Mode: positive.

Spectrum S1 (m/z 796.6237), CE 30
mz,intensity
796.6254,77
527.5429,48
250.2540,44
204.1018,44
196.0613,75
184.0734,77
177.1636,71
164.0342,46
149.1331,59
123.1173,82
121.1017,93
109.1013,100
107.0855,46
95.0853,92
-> [M+H]+ of PC O-38:4, C46H86NO7P (rule-based lipid annotation). RT = 1074 s.
Peak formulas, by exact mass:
- m/z 796.6254 C46H87NO7P+ (precursor)
- m/z 527.5429 C37H69N+•
- m/z 204.1018 C12H14NO2+
- m/z 184.0734 C5H15NO4P+
- m/z 177.1636 C13H21+
- m/z 164.0342 C8H6NO3+
- m/z 149.1331 C11H17+
- m/z 123.1173 C9H15+
- m/z 121.1017 C9H13+
- m/z 109.1013 C8H13+
- m/z 107.0855 C8H11+
- m/z 95.0853 C7H11+

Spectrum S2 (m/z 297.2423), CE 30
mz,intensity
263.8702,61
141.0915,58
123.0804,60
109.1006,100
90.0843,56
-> Ion formula C18H33O3+; adduct and structure open. RT = 1706 s.
Possible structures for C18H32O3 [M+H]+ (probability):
- CC(OC(C)(C)COC(=O)C1CC1)C1CCCC(C)(C)C1 0.09
- CC(OC(C)(C)CC1(C(=O)O)CC1)C1CCCC(C)(C)C1 0.04
- something else 0.87
Peak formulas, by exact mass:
- m/z 141.0915 C8H13O2+
- m/z 123.0804 C8H11O+
- m/z 109.1006 C8H13+

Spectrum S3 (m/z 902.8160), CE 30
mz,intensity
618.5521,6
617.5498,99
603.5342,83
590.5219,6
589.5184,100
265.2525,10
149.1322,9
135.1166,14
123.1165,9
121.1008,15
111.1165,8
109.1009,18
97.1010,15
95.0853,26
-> Level 3: TG 54:3 | C57H104O6 | [M+NH4]+. RT = 1273 s.
Peak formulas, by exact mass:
- m/z 617.5498 C40H73O4+
- m/z 603.5342 C39H71O4+
- m/z 589.5184 C38H69O4+
- m/z 265.2525 C18H33O+
- m/z 149.1322 C11H17+
- m/z 135.1166 C10H15+
- m/z 123.1165 C9H15+
- m/z 121.1008 C9H13+
- m/z 111.1165 C8H15+
- m/z 109.1009 C8H13+
- m/z 97.1010 C7H13+
- m/z 95.0853 C7H11+

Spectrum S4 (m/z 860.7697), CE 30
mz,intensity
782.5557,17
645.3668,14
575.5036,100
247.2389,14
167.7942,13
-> Level 3: TG 51:3 | C54H98O6 | [M+NH4]+. RT = 1378 s.
Peak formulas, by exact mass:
- m/z 575.5036 C37H67O4+

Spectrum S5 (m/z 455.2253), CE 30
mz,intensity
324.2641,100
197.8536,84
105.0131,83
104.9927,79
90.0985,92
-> Not annotated. RT = 1582 s

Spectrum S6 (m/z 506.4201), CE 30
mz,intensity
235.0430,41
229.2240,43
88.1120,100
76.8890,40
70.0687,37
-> Not annotated. RT = 1427 s

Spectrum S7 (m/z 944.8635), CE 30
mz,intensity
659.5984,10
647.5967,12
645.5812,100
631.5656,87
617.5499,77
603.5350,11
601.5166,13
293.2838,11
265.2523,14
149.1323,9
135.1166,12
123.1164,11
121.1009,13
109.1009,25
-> Lipid: TG 57:3 (C60H110O6, [M+NH4]+). RT = 1285 s.
Peak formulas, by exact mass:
- m/z 647.5967 C42H79O4+
- m/z 645.5812 C42H77O4+
- m/z 631.5656 C41H75O4+
- m/z 617.5499 C40H73O4+
- m/z 603.5350 C39H71O4+
- m/z 601.5166 C39H69O4+
- m/z 293.2838 C20H37O+
- m/z 265.2523 C18H33O+
- m/z 149.1323 C11H17+
- m/z 135.1166 C10H15+
- m/z 123.1164 C9H15+
- m/z 121.1009 C9H13+
- m/z 109.1009 C8H13+

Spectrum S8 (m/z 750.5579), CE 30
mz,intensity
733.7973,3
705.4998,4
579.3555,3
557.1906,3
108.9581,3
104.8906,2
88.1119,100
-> No confident match or formula. RT = 1075 s

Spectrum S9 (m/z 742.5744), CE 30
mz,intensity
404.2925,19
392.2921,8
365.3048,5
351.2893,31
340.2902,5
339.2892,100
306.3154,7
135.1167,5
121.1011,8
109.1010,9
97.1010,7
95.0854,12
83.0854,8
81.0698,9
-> Best ion formula, uncertain: C42H81NO7P+. RT = 970 s.
Peak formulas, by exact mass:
- m/z 404.2925 C21H43NO4P+
- m/z 392.2921 C20H43NO4P+
- m/z 365.3048 C23H41O3+
- m/z 351.2893 C22H39O3+
- m/z 339.2892 C21H39O3+
- m/z 306.3154 C21H40N+
- m/z 135.1167 C10H15+
- m/z 121.1011 C9H13+
- m/z 109.1010 C8H13+
- m/z 97.1010 C7H13+
- m/z 95.0854 C7H11+
- m/z 83.0854 C6H11+
- m/z 81.0698 C6H9+

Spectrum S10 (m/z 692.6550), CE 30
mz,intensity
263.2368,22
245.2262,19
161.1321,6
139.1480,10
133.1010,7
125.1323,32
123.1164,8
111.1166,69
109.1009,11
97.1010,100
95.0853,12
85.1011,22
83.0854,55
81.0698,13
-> Best ion formula, uncertain: C44H86NO4+. RT = 1201 s.
Peak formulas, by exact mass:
- m/z 263.2368 C18H31O+
- m/z 245.2262 C18H29+
- m/z 161.1321 C12H17+
- m/z 139.1480 C10H19+
- m/z 133.1010 C10H13+
- m/z 125.1323 C9H17+
- m/z 123.1164 C9H15+
- m/z 111.1166 C8H15+
- m/z 109.1009 C8H13+
- m/z 97.1010 C7H13+
- m/z 95.0853 C7H11+
- m/z 85.1011 C6H13+
- m/z 83.0854 C6H11+
- m/z 81.0698 C6H9+

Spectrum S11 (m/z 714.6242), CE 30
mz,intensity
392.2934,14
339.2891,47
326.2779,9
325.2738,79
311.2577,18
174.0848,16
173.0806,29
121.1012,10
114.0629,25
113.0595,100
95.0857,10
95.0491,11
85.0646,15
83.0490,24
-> Ion formula C42H84NO7+; adduct and structure open. RT = 961 s.
Peak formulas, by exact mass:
- m/z 339.2891 C21H39O3+
- m/z 325.2738 C20H37O3+
- m/z 311.2577 C19H35O3+
- m/z 173.0806 C8H13O4+
- m/z 121.1012 C9H13+
- m/z 113.0595 C6H9O2+
- m/z 95.0857 C7H11+
- m/z 95.0491 C6H7O+
- m/z 85.0646 C5H9O+
- m/z 83.0490 C5H7O+

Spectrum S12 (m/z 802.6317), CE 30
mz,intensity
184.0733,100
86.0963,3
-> [M+H]+ of PC 37:1, C45H88NO8P. RT = 967 s.
Peak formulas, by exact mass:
- m/z 184.0733 C5H15NO4P+

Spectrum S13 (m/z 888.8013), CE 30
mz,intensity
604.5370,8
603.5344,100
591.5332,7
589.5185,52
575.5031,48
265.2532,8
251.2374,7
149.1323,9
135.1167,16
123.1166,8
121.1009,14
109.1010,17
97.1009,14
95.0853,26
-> Lipid: TG 53:3 (C56H102O6, [M+NH4]+). RT = 1339 s.
Peak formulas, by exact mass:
- m/z 603.5344 C39H71O4+
- m/z 591.5332 C38H71O4+
- m/z 589.5185 C38H69O4+
- m/z 575.5031 C37H67O4+
- m/z 251.2374 C17H31O+
- m/z 149.1323 C11H17+
- m/z 135.1167 C10H15+
- m/z 123.1166 C9H15+
- m/z 121.1009 C9H13+
- m/z 109.1010 C8H13+
- m/z 97.1009 C7H13+
- m/z 95.0853 C7H11+

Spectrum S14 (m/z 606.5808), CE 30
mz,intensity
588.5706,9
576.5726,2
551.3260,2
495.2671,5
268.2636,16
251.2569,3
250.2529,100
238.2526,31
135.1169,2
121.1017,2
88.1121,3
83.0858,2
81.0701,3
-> Ion formula C39H76NO3+; adduct and structure open. Class: Sphingolipids. RT = 971 s.
Peak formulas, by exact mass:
- m/z 588.5706 C39H74NO2+ (H2O lost)
- m/z 268.2636 C17H34NO+
- m/z 250.2529 C17H32N+
- m/z 238.2526 C16H32N+

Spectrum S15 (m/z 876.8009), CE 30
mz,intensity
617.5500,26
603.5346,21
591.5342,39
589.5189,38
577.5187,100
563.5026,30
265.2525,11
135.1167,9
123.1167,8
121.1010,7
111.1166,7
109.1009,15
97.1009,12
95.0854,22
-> Lipid: TG 52:2 (C55H102O6, [M+NH4]+). RT = 1268 s.
Peak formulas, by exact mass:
- m/z 617.5500 C40H73O4+
- m/z 603.5346 C39H71O4+
- m/z 591.5342 C38H71O4+
- m/z 589.5189 C38H69O4+
- m/z 577.5187 C37H69O4+
- m/z 563.5026 C36H67O4+
- m/z 265.2525 C18H33O+
- m/z 135.1167 C10H15+
- m/z 123.1167 C9H15+
- m/z 121.1010 C9H13+
- m/z 111.1166 C8H15+
- m/z 109.1009 C8H13+
- m/z 97.1009 C7H13+
- m/z 95.0854 C7H11+

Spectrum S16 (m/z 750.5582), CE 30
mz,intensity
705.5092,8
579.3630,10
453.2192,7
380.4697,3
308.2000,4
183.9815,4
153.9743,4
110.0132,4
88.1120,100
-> Unassigned. RT = 1057 s

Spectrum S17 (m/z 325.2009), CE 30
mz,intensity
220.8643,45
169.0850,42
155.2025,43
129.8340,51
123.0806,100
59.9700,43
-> Unassigned. RT = 1642 s

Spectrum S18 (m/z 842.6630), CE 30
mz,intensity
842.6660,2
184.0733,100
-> Likely formula C48H92NO8P ([M+H]+, ion C48H93NO8P+). Class: Glycerophospholipids. RT = 1030 s.
Peak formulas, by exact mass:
- m/z 842.6660 C48H93NO8P+ (precursor)
- m/z 184.0733 C5H15NO4P+

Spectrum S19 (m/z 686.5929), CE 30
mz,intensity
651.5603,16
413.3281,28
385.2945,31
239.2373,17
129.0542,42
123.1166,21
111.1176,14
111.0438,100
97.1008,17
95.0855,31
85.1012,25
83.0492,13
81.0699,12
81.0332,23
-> Ion formula C40H80NO7+; adduct and structure open. RT = 1033 s.
Peak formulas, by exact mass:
- m/z 385.2945 C22H41O5+
- m/z 239.2373 C16H31O+
- m/z 129.0542 C6H9O3+
- m/z 123.1166 C9H15+
- m/z 111.1176 C8H15+
- m/z 111.0438 C6H7O2+
- m/z 97.1008 C7H13+
- m/z 95.0855 C7H11+
- m/z 85.1012 C6H13+
- m/z 83.0492 C5H7O+
- m/z 81.0699 C6H9+
- m/z 81.0332 C5H5O+

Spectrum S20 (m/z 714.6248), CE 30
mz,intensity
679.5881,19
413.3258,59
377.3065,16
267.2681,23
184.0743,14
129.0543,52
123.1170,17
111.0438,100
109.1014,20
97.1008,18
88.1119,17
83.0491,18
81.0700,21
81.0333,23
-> Ion formula C42H84NO7+; adduct and structure open. RT = 1096 s.
Peak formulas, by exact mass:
- m/z 413.3258 C24H45O5+
- m/z 377.3065 C27H39N+•
- m/z 267.2681 C18H35O+
- m/z 129.0543 C6H9O3+
- m/z 123.1170 C9H15+
- m/z 111.0438 C6H7O2+
- m/z 109.1014 C8H13+
- m/z 97.1008 C7H13+
- m/z 83.0491 C5H7O+
- m/z 81.0700 C6H9+
- m/z 81.0333 C5H5O+

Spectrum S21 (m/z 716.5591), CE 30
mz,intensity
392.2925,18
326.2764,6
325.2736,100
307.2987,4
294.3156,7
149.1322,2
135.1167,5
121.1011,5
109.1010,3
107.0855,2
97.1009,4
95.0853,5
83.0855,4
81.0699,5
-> Ion formula C40H79NO7P+; adduct and structure open. Class: Glycerophospholipids. RT = 967 s.
Peak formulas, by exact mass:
- m/z 392.2925 C20H43NO4P+
- m/z 325.2736 C20H37O3+
- m/z 294.3156 C20H40N+
- m/z 135.1167 C10H15+
- m/z 121.1011 C9H13+
- m/z 95.0853 C7H11+
- m/z 83.0855 C6H11+
- m/z 81.0699 C6H9+

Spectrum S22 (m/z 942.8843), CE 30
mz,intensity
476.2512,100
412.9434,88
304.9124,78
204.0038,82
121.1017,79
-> Unknown. RT = 1294 s

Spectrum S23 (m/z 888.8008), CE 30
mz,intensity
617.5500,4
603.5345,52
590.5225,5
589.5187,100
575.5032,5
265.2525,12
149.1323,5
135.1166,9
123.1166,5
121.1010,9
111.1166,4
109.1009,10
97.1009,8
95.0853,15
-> Lipid: TG 53:3 (C56H102O6, [M+NH4]+). RT = 1264 s.
Peak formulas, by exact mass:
- m/z 617.5500 C40H73O4+
- m/z 603.5345 C39H71O4+
- m/z 589.5187 C38H69O4+
- m/z 575.5032 C37H67O4+
- m/z 265.2525 C18H33O+
- m/z 149.1323 C11H17+
- m/z 135.1166 C10H15+
- m/z 123.1166 C9H15+
- m/z 121.1010 C9H13+
- m/z 111.1166 C8H15+
- m/z 109.1009 C8H13+
- m/z 97.1009 C7H13+
- m/z 95.0853 C7H11+

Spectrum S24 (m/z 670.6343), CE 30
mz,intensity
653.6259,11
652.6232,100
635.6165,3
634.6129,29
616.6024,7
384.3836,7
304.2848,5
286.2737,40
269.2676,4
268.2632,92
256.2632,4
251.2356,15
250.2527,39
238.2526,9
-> Likely formula C41H83NO5 ([M+H]+, ion C41H84NO5+). RT = 1072 s.
Peak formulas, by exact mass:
- m/z 652.6232 C41H82NO4+ (H2O lost)
- m/z 634.6129 C41H80NO3+ (2 H2O lost)
- m/z 616.6024 C41H78NO2+ (3 H2O lost)
- m/z 384.3836 C24H50NO2+
- m/z 304.2848 C17H38NO3+
- m/z 286.2737 C17H36NO2+
- m/z 268.2632 C17H34NO+
- m/z 251.2356 C17H31O+
- m/z 250.2527 C17H32N+
- m/z 238.2526 C16H32N+

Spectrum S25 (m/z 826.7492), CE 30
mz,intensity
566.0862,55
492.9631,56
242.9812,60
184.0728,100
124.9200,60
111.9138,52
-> No confident match or formula. RT = 1139 s

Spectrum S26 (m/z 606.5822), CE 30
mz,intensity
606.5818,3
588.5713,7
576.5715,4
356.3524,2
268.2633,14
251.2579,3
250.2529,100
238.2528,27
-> Ion formula C39H76NO3+; adduct and structure open. Class: Sphingolipids. RT = 1031 s.
Peak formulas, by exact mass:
- m/z 606.5818 C39H76NO3+ (precursor)
- m/z 588.5713 C39H74NO2+ (H2O lost)
- m/z 268.2633 C17H34NO+
- m/z 250.2529 C17H32N+
- m/z 238.2528 C16H32N+

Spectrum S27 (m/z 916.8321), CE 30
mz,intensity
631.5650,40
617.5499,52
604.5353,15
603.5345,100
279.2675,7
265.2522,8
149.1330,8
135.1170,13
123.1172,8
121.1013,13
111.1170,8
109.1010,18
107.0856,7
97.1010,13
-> Level 3: TG 55:3 | C58H106O6 | [M+NH4]+. RT = 1288 s.
Peak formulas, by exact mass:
- m/z 631.5650 C41H75O4+
- m/z 617.5499 C40H73O4+
- m/z 603.5345 C39H71O4+
- m/z 279.2675 C19H35O+
- m/z 265.2522 C18H33O+
- m/z 149.1330 C11H17+
- m/z 135.1170 C10H15+
- m/z 123.1172 C9H15+
- m/z 121.1013 C9H13+
- m/z 111.1170 C8H15+
- m/z 109.1010 C8H13+
- m/z 107.0856 C8H11+
- m/z 97.1010 C7H13+

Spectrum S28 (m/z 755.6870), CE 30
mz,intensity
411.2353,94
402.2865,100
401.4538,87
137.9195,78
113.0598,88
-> No annotation. RT = 1046 s

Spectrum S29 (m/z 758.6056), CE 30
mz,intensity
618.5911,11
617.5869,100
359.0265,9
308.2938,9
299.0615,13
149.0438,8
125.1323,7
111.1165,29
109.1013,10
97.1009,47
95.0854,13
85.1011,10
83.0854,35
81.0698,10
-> Ion formula C43H85NO7P+; adduct and structure open. Class: Glycerophospholipids. RT = 1002 s.
Peak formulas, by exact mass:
- m/z 617.5869 C41H77O3+
- m/z 308.2938 C20H38NO+
- m/z 125.1323 C9H17+
- m/z 111.1165 C8H15+
- m/z 109.1013 C8H13+
- m/z 97.1009 C7H13+
- m/z 95.0854 C7H11+
- m/z 85.1011 C6H13+
- m/z 83.0854 C6H11+
- m/z 81.0698 C6H9+

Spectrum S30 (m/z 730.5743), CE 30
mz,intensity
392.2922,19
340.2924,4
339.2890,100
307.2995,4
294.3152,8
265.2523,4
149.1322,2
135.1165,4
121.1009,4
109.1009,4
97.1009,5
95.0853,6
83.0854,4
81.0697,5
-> Ion formula C41H81NO7P+; adduct and structure open. Class: Glycerophospholipids. RT = 1002 s.
Peak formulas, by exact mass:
- m/z 392.2922 C20H43NO4P+
- m/z 339.2890 C21H39O3+
- m/z 307.2995 C21H39O+
- m/z 294.3152 C20H40N+
- m/z 135.1165 C10H15+
- m/z 121.1009 C9H13+
- m/z 109.1009 C8H13+
- m/z 97.1009 C7H13+
- m/z 95.0853 C7H11+
- m/z 83.0854 C6H11+
- m/z 81.0697 C6H9+

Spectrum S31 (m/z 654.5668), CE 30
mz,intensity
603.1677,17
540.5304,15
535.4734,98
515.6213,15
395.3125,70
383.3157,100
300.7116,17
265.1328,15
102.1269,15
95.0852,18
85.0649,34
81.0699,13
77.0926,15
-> Ion formula C39H76NO6+; adduct and structure open. Class: Glycerolipids. RT = 1050 s.
Peak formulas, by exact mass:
- m/z 535.4734 C37H61NO+•
- m/z 383.3157 C23H43O4+
- m/z 95.0852 C7H11+
- m/z 85.0649 C5H9O+
- m/z 81.0699 C6H9+

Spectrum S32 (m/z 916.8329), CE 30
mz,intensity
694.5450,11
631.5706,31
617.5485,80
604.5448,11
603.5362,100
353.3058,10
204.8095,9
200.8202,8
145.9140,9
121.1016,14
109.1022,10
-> Level 3: TG 55:3 | C58H106O6 | [M+NH4]+. RT = 1335 s.
Peak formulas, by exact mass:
- m/z 617.5485 C40H73O4+
- m/z 121.1016 C9H13+

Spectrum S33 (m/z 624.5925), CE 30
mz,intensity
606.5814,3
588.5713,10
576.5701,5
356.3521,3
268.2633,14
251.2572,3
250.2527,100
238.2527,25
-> Likely formula C39H77NO4 ([M+H]+, ion C39H78NO4+). RT = 1032 s.
Peak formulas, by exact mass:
- m/z 588.5713 C39H74NO2+ (2 H2O lost)
- m/z 576.5701 C38H74NO2+ (CH4O2 lost)
- m/z 268.2633 C17H34NO+
- m/z 250.2527 C17H32N+
- m/z 238.2527 C16H32N+

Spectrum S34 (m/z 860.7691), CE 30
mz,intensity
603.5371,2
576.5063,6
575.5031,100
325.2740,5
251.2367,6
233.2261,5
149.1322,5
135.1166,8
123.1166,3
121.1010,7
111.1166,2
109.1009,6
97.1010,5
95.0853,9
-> [M+NH4]+ of TG 51:3, C54H98O6 (rule-based lipid annotation). RT = 1259 s.
Peak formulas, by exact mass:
- m/z 575.5031 C37H67O4+
- m/z 325.2740 C20H37O3+
- m/z 251.2367 C17H31O+
- m/z 233.2261 C17H29+
- m/z 149.1322 C11H17+
- m/z 135.1166 C10H15+
- m/z 121.1010 C9H13+
- m/z 109.1009 C8H13+
- m/z 97.1010 C7H13+
- m/z 95.0853 C7H11+

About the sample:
Sample origin: Caenorhabditis elegans
MS platform: Thermo Orbitrap ID-X Tribrid
Method: positive mode lipidomics, C18
Material: whole worms (day 1 adults)
Time: day 1 adult
Medium: NGM plates with OP50, 51 mM NaCl
Genotype: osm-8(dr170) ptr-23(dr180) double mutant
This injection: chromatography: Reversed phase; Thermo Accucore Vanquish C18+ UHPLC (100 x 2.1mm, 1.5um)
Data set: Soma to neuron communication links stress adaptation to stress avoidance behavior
